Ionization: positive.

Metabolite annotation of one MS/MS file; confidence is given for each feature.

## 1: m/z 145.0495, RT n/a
55.9346 9
61.0285 21 [C2H5O2+]
69.0338 62 [C4H5O+]
72.9372 3
85.0285 100 [C4H5O2+]
88.8715 16
90.9478 5
99.0439 6 [C5H7O2+]
118.9675 5
119.9747 5
121.9660 8
127.0387 2
135.0006 17
136.9532 2
-> Composition C6H9O4+; not identified further. Confidence 1.00.

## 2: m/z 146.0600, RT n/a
55.9348 5
69.9621 5
91.0543 9 [C7H7+]
118.0652 100 [C8H8N+]
146.0603 29 [C9H8NO+ precursor]
-> Composition C9H8NO+; not identified further. Confidence 1.00.

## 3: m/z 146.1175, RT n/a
55.9347 53
71.0288 9
72.0807 10 [C4H10N+]
72.9372 10
73.0285 100 [C3H5O2+]
74.0965 27 [C4H12N+]
74.9528 9
90.9476 30
100.1123 34 [C6H14N+]
118.9423 20
118.9677 9
119.9750 9
146.1173 40 [C7H16NO2+ precursor]
-> Composition C7H16NO2+; not identified further. Confidence 1.00.

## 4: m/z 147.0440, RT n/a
70.0038 5
91.0542 57 [C7H7+]
103.0544 6 [C8H7+]
119.0493 100 [C8H7O+]
147.0438 9 [C9H7O2+ precursor]
-> Composition C9H7O2+; not identified further. Confidence 1.00.

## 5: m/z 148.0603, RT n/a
72.0547 4
84.0447 100 [C4H6NO+]
102.0549 9 [C4H8NO2+]
121.0281 3
130.0496 5 [C5H8NO3+]
134.8465 5
140.8960 6
-> glutamic acid, NC(CCC(=O)O)C(=O)O; C5H9NO4, [M+H]+. No standard was run. Class: Carboxylic acids and derivatives. Confidence 0.91.
Structure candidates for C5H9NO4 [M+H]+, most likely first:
- glutamic acid, NC(CCC(=O)O)C(=O)O: 0.91
- something else: 0.09

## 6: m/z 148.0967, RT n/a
65.0385 11 [C5H5+]
70.0821 18
74.0234 100 [C2H4NO2+]
74.9686 9
84.0439 15 [C4H6NO+]
121.0278 51
121.0395 9
-> Composition C6H14NO3+; not identified further. Confidence 0.93.

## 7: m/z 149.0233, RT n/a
56.0498 2
65.0388 11 [C5H5+]
68.0496 2
80.9449 1
86.0601 7
93.0334 5 [C6H5O+]
104.0706 3
105.0332 9 [C7H5O+]
105.9626 4
108.9041 4
111.0443 2
113.9635 2
116.9659 2
121.0283 35 [C7H5O2+]
121.0393 10
122.0318 6
122.0425 1
132.0656 3
149.0233 100 [C8H5O3+ precursor]
-> Composition C8H5O3+; not identified further. Confidence 0.99.

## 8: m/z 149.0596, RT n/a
54.9754 3
65.0387 7 [C5H5+]
77.8781 4
79.0542 32 [C6H7+]
80.9449 14
84.9716 4
93.0697 23 [C7H9+]
98.9556 4
103.0542 100 [C8H7+]
105.9630 7
107.0489 38 [C7H7O+]
113.9629 7
116.9658 17
121.0283 41 [C7H5O2+]
121.0650 5 [C8H9O+]
139.9820 11
149.0590 8 [C9H9O2+ precursor]
-> Composition C9H9O2+; not identified further. Confidence 1.00.

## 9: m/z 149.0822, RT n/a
65.0385 5 [C5H5+]
67.0291 100 [C3H3N2+]
75.9682 6
109.0760 19 [C6H9N2+]
121.0280 25
121.0395 11
122.1306 5
137.1109 5
-> Composition C7H9N4+; not identified further. Confidence 0.98.
Structure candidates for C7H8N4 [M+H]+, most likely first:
- (2,6-dimethylpyrimidin-4-yl)cyanamide, Cc1cc(NC#N)nc(C)n1: 0.40
- 5,7-dimethyl-[1,2,4]triazolo[1,5-a]pyrimidine, Cc1cc(C)n2ncnc2n1: 0.08
- (4,6-Dimethylpyrimidin-2-yl)cyanamide, Cc1cc(C)nc(NC#N)n1: 0.06
- something else: 0.46

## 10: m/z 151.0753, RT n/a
79.0542 8 [C6H7+]
81.0698 8 [C6H9+]
82.0140 2
89.0596 4
93.0702 3
95.0853 8 [C7H11+]
100.0243 6
105.0032 2
105.0699 100 [C8H9+]
107.0856 4
109.1010 5
110.0083 2
123.0805 8 [C8H11O+]
128.0194 20
133.0647 46 [C9H9O+]
146.0292 3
151.0754 82 [C9H11O2+ precursor]
-> Likely formula C9H10O2 ([M+H]+, ion C9H11O2+). Confidence 0.92.
Structure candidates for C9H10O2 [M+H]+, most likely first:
- Hydrocinnamic acid, O=C(O)CCc1ccccc1: 0.21
- 3-methyl-4,5-dihydro-3H-2-benzofuran-1-one, CC1OC(=O)C2=C1CCC=C2: 0.04
- CC(=O)c1cc(C)ccc1O: 0.03
- something else: 0.72

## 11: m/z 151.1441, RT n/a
58.0652 4
59.0730 5
76.0755 100 [C3H10NO+]
-> Composition C6H19N2O2+; not identified further. Class: Organonitrogen compounds. Confidence 1.00.

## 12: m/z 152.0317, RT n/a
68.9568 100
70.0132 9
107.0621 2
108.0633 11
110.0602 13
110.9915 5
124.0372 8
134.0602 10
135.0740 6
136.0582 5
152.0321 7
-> Not annotated.
